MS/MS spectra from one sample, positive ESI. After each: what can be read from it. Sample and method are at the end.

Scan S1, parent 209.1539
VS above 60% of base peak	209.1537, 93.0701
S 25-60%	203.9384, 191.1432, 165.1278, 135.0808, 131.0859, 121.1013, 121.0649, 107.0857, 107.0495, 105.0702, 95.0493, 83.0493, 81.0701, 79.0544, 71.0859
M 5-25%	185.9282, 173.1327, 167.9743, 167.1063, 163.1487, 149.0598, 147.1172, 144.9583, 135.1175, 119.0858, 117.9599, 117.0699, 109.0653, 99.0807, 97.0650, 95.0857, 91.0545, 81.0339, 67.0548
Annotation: Ion formula C13H21O2+; adduct and structure open. Confidence 0.99. Retention 4.0 min.
Annotated peaks: 67.0548 C5H7+ | 71.0859 C5H11+ | 79.0544 C6H7+ | 81.0339 C5H5O+ | 81.0701 C6H9+ | 83.0493 C5H7O+ | 91.0545 C7H7+ | 93.0701 C7H9+ | 95.0493 C6H7O+ | 95.0857 C7H11+ | 97.0650 C6H9O+ | 99.0807 C6H11O+ | 105.0702 C8H9+ | 107.0495 C7H7O+ | 107.0857 C8H11+ | 109.0653 C7H9O+ | 119.0858 C9H11+ (loss of C4H10O2) | 121.0649 C8H9O+ (loss of C5H12O) | 121.1013 C9H13+ (loss of C4H8O2) | 131.0859 C10H11+ (loss of C3H10O2) | 135.0808 C9H11O+ (loss of C4H10O) | 135.1175 C10H15+ (loss of C3H6O2) | 147.1172 C11H15+ (loss of C2H6O2) | 163.1487 C12H19+ (loss of CH2O2) | 165.1278 C11H17O+ (loss of C2H4O) | 167.1063 C10H15O2+ (loss of C3H6) | 173.1327 C13H17+ (loss of 2 H2O) | 191.1432 C13H19O+ (loss of H2O) | 209.1537 C13H21O2+ precursor

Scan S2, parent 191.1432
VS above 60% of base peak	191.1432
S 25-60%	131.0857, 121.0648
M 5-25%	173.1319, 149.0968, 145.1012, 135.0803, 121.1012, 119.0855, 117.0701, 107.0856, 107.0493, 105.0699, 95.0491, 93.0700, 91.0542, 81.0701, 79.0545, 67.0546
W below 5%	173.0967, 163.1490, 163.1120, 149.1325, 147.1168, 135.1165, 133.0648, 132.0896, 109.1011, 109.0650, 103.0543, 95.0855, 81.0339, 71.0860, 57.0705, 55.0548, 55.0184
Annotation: Ion formula C13H19O+; adduct and structure open. Confidence 1.00. Co-elutes with S1, which gives this ion as a fragment: possibly formed in the source. Retention 4.0 min.
Annotated peaks: 55.0184 C3H3O+ | 55.0548 C4H7+ | 57.0705 C4H9+ | 67.0546 C5H7+ | 71.0860 C5H11+ | 79.0545 C6H7+ | 81.0339 C5H5O+ | 81.0701 C6H9+ | 91.0542 C7H7+ | 93.0700 C7H9+ (loss of C6H10O) | 95.0491 C6H7O+ (loss of C7H12) | 95.0855 C7H11+ (loss of C6H8O) | 103.0543 C8H7+ (loss of C5H12O) | 105.0699 C8H9+ (loss of C5H10O) | 107.0493 C7H7O+ (loss of C6H12) | 107.0856 C8H11+ (loss of C5H8O) | 109.0650 C7H9O+ (loss of C6H10) | 109.1011 C8H13+ (loss of C5H6O) | 117.0701 C9H9+ (loss of C4H10O) | 119.0855 C9H11+ (loss of C4H8O) | 121.0648 C8H9O+ (loss of C5H10) | 121.1012 C9H13+ (loss of C4H6O) | 131.0857 C10H11+ (loss of C3H8O) | 133.0648 C9H9O+ (loss of C4H10) | 135.0803 C9H11O+ (loss of C4H8) | 135.1165 C10H15+ (loss of C3H4O) | 145.1012 C11H13+ (loss of C2H6O) | 147.1168 C11H15+ (loss of C2H4O) | 149.0968 C10H13O+ (loss of C3H6) | 149.1325 C11H17+ (loss of C2H2O) | 163.1120 C11H15O+ (loss of C2H4) | 163.1490 C12H19+ (loss of CO) | 173.1319 C13H17+ (loss of H2O) | 191.1432 C13H19O+ precursor

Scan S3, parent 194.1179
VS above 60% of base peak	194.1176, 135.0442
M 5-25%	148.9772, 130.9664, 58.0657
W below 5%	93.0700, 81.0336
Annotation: Ion formula C11H16NO2+; adduct and structure open. Confidence 1.00. Retention 4.1 min.
Possible structures for C11H16NO2 [M]+ (probability): (4-carboxyphenyl)methyl-trimethylazanium, C[N+](C)(C)Cc1ccc(C(=O)O)cc1 (0.21) | none of these (0.79)
Annotated peaks: 58.0657 C3H8N+ | 81.0336 C5H5O+ | 93.0700 C7H9+ | 135.0442 C8H7O2+ (loss of C3H9N) | 194.1176 C11H16NO2+ precursor

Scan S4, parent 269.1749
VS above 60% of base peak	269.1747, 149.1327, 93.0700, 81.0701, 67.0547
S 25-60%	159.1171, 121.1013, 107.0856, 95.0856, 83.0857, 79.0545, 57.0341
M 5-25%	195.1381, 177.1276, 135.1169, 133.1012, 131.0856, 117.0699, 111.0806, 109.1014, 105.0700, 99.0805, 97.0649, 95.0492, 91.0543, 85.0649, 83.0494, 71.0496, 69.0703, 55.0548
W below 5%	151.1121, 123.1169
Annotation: Ion formula C15H25O4+; adduct and structure open. Confidence 1.00. Retention 4.1 min.
Annotated peaks: 55.0548 C4H7+ | 57.0341 C3H5O+ | 67.0547 C5H7+ | 69.0703 C5H9+ | 71.0496 C4H7O+ | 79.0545 C6H7+ | 81.0701 C6H9+ | 83.0494 C5H7O+ | 83.0857 C6H11+ | 85.0649 C5H9O+ | 91.0543 C7H7+ | 93.0700 C7H9+ | 95.0492 C6H7O+ | 95.0856 C7H11+ | 97.0649 C6H9O+ | 99.0805 C6H11O+ | 105.0700 C8H9+ | 107.0856 C8H11+ | 109.1014 C8H13+ | 111.0806 C7H11O+ | 117.0699 C9H9+ | 121.1013 C9H13+ | 123.1169 C9H15+ | 131.0856 C10H11+ | 133.1012 C10H13+ | 135.1169 C10H15+ | 149.1327 C11H17+ | 151.1121 C10H15O+ | 159.1171 C12H15+ | 177.1276 C12H17O+ (loss of C3H8O3) | 195.1381 C12H19O2+ (loss of C3H6O2) | 269.1747 C15H25O4+ precursor

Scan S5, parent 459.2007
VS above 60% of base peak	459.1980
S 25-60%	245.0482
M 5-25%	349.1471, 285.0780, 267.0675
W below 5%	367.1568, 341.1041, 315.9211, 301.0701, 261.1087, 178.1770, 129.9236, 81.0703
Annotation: No confident match or formula. Retention 4.1 min.

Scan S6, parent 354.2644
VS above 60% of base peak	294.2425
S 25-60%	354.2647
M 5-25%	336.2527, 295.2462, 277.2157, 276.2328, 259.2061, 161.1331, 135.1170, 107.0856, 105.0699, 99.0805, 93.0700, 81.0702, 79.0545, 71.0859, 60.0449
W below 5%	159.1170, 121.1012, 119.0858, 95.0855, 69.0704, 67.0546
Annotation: Ion formula C20H36NO4+; adduct and structure open. Confidence 1.00. Retention 4.2 min.
Annotated peaks: 60.0449 C2H6NO+ | 67.0546 C5H7+ | 69.0704 C5H9+ | 71.0859 C5H11+ | 79.0545 C6H7+ | 81.0702 C6H9+ | 93.0700 C7H9+ | 95.0855 C7H11+ | 99.0805 C6H11O+ | 105.0699 C8H9+ | 107.0856 C8H11+ | 119.0858 C9H11+ | 121.1012 C9H13+ | 135.1170 C10H15+ | 159.1170 C12H15+ | 161.1331 C12H17+ | 259.2061 C18H27O+ (loss of C2H9NO3) | 276.2328 C18H30NO+ (loss of C2H6O3) | 277.2157 C18H29O2+ (loss of C2H7NO2) | 294.2425 C18H32NO2+ (loss of C2H4O2) | 336.2527 C20H34NO3+ (loss of H2O) | 354.2647 C20H36NO4+ precursor

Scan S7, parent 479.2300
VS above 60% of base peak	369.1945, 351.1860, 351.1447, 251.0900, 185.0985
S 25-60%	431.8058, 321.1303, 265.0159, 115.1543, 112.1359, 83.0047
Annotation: Unknown. Retention 4.2 min.

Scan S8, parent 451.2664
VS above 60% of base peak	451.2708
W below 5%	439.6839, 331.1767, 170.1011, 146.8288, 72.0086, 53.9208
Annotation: No annotation. Retention 4.2 min.

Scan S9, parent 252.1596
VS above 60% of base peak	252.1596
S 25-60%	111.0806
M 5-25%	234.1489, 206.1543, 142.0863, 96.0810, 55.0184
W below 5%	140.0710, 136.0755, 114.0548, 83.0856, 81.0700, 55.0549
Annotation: Ion C14H22NO3+, likely [M+H]+ of C14H21NO3; structure open. Confidence 0.82. Retention 4.3 min.
Annotated peaks: 55.0184 C3H3O+ | 55.0549 C4H7+ | 81.0700 C6H9+ | 83.0856 C6H11+ | 96.0810 C6H10N+ | 111.0806 C7H11O+ | 114.0548 C5H8NO2+ | 136.0755 C8H10NO+ | 140.0710 C7H10NO2+ | 142.0863 C7H12NO2+ | 206.1543 C13H20NO+ (loss of CH2O2) | 234.1489 C14H20NO2+ (loss of H2O) | 252.1596 C14H22NO3+ precursor

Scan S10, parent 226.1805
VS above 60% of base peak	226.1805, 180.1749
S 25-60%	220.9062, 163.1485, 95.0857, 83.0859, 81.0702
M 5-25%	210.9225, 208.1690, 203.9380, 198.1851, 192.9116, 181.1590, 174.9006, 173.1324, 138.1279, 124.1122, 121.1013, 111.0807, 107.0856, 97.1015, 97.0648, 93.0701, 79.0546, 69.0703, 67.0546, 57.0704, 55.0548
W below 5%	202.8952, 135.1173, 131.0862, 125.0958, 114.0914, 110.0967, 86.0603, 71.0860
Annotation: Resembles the [M+H-H2O]+ spectrum of FA 13:1;O2 (m/z 227.1642); the precursor differs by +HN -O. Ion formula C13H24NO2+. The formula is firmer than the structure. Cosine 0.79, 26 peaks. Retention 4.3 min.
Annotated peaks: 55.0548 C4H7+ | 57.0704 C4H9+ | 67.0546 C5H7+ | 69.0703 C5H9+ | 71.0860 C5H11+ | 79.0546 C6H7+ | 81.0702 C6H9+ | 83.0859 C6H11+ | 93.0701 C7H9+ | 95.0857 C7H11+ | 97.0648 C6H9O+ | 97.1015 C7H13+ | 107.0856 C8H11+ | 110.0967 C7H12N+ | 111.0807 C7H11O+ | 114.0914 C6H12NO+ | 121.1013 C9H13+ | 124.1122 C8H14N+ | 125.0958 C8H13O+ | 135.1173 C10H15+ (loss of C3H9NO2) | 138.1279 C9H16N+ (loss of C4H8O2) | 163.1485 C12H19+ (loss of CH5NO2) | 180.1749 C12H22N+ (loss of CH2O2) | 181.1590 C12H21O+ (loss of CH3NO) | 226.1805 C13H24NO2+ precursor

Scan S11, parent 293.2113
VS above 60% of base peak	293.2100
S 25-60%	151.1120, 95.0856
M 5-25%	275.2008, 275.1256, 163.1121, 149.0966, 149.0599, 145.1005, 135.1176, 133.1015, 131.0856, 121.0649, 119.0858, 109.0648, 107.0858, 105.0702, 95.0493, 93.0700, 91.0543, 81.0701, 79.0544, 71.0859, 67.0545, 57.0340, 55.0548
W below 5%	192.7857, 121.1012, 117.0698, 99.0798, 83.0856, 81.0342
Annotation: Ion formula C18H29O3+; adduct and structure open. Confidence 1.00. Retention 4.4 min.
Annotated peaks: 55.0548 C4H7+ | 57.0340 C3H5O+ | 67.0545 C5H7+ | 71.0859 C5H11+ | 79.0544 C6H7+ | 81.0342 C5H5O+ | 81.0701 C6H9+ | 83.0856 C6H11+ | 91.0543 C7H7+ | 93.0700 C7H9+ | 95.0493 C6H7O+ | 95.0856 C7H11+ | 99.0798 C6H11O+ | 105.0702 C8H9+ | 107.0858 C8H11+ | 109.0648 C7H9O+ | 117.0698 C9H9+ | 119.0858 C9H11+ | 121.0649 C8H9O+ | 121.1012 C9H13+ | 131.0856 C10H11+ | 133.1015 C10H13+ | 135.1176 C10H15+ | 145.1005 C11H13+ | 149.0599 C9H9O2+ | 149.0966 C10H13O+ | 151.1120 C10H15O+ | 163.1121 C11H15O+ | 275.2008 C18H27O2+ (loss of H2O) | 293.2100 C18H29O3+ precursor

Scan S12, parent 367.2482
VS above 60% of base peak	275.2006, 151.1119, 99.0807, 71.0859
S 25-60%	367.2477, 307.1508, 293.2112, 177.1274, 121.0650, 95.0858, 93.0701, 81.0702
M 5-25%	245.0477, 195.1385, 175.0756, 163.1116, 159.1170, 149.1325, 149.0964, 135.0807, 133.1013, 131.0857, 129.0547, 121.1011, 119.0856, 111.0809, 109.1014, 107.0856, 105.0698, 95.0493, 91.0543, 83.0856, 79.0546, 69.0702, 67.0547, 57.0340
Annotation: Ion C21H35O5+, likely [M+H]+ of C21H34O5; structure open. Confidence 0.86. Retention 4.4 min.
Annotated peaks: 57.0340 C3H5O+ | 67.0547 C5H7+ | 69.0702 C5H9+ | 71.0859 C5H11+ | 79.0546 C6H7+ | 81.0702 C6H9+ | 83.0856 C6H11+ | 91.0543 C7H7+ | 93.0701 C7H9+ | 95.0493 C6H7O+ | 95.0858 C7H11+ | 99.0807 C6H11O+ | 105.0698 C8H9+ | 107.0856 C8H11+ | 109.1014 C8H13+ | 111.0809 C7H11O+ | 119.0856 C9H11+ | 121.0650 C8H9O+ | 121.1011 C9H13+ | 129.0547 C6H9O3+ | 131.0857 C10H11+ | 133.1013 C10H13+ | 135.0807 C9H11O+ | 149.0964 C10H13O+ | 149.1325 C11H17+ | 151.1119 C10H15O+ | 159.1170 C12H15+ | 163.1116 C11H15O+ | 175.0756 C11H11O2+ | 177.1274 C12H17O+ | 195.1385 C12H19O2+ | 275.2006 C18H27O2+ (loss of C3H8O3) | 293.2112 C18H29O3+ (loss of C3H6O2) | 367.2477 C21H35O5+ precursor

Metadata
Species: Mus musculus
Instrument: Q Exactive
Preparation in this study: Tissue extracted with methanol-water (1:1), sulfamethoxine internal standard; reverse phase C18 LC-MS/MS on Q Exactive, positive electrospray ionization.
Sex: female
Material: kidney
Extract: methanol-water (1:1)
Method: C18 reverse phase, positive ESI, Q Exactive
Data set: ABX 3D Mouse Plates 17-21
